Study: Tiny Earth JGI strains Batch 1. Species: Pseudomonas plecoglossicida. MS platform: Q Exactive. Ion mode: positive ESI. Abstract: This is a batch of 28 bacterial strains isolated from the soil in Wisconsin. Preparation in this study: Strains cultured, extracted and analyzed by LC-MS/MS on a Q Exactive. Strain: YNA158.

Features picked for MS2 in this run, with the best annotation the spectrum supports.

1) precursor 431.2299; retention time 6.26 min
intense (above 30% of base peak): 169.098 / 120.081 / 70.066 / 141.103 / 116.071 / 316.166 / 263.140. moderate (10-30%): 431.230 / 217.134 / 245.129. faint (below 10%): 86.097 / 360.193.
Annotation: Likely formula C22H30N4O5 ([M+H]+, ion C22H31N4O5+). Class: Polypeptides. Estimated probability 0.99.
Peak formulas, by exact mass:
431.230 C22H31N4O5+ precursor
360.193 C19H26N3O4+ loss of C3H5NO
316.166 C17H22N3O3+
263.140 C14H19N2O3+
245.129 C14H17N2O2+
217.134 C13H17N2O+
169.098 C8H13N2O2+
141.103 C7H13N2O+
120.081 C8H10N+
116.071 C5H10NO2+
86.097 C5H12N+
70.066 C4H8N+
Ranked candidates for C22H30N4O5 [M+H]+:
CC(N)C(=O)N1CCCC1C(=O)NC(Cc1ccccc1)C(=O)N1CCCC1C(=O)O (in silico) (0.22)
other (0.78)

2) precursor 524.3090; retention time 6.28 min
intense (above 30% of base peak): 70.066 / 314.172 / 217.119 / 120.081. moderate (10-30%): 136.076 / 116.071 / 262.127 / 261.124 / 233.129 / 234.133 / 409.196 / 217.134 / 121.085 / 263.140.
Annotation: Likely formula C25H41N5O7 ([M+H]+, ion C25H42N5O7+). Class: Polypeptides. Estimated probability 0.99.
Peak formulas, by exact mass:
409.196 C18H27N5O6+•
314.172 C14H24N3O5+
263.140 C14H19N2O3+
261.124 C14H17N2O3+
233.129 C13H17N2O2+
217.134 C13H17N2O+
217.119 C9H17N2O4+
136.076 C8H10NO+
120.081 C8H10N+
116.071 C5H10NO2+
70.066 C4H8N+

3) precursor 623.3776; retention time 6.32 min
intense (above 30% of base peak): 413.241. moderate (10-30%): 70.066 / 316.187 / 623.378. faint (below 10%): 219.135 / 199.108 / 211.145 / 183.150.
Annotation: Likely formula C30H50N6O8 ([M+H]+, ion C30H51N6O8+). Class: Polypeptides. Estimated probability 0.97.
Peak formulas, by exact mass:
623.378 C30H51N6O8+ precursor
413.241 C19H33N4O6+
316.187 C14H26N3O5+
219.135 C9H19N2O4+
211.145 C11H19N2O2+
199.108 C9H15N2O3+
183.150 C10H19N2O+
70.066 C4H8N+
Ranked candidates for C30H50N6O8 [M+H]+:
CCC(C)C(NC(=O)C1CCCN1)C(=O)N1CCCC1C(=O)N1CCCC1C(=O)NC(C(=O)NC(C(=O)O)C(C)C)C(C)O (in silico) (0.18)
other (0.82)
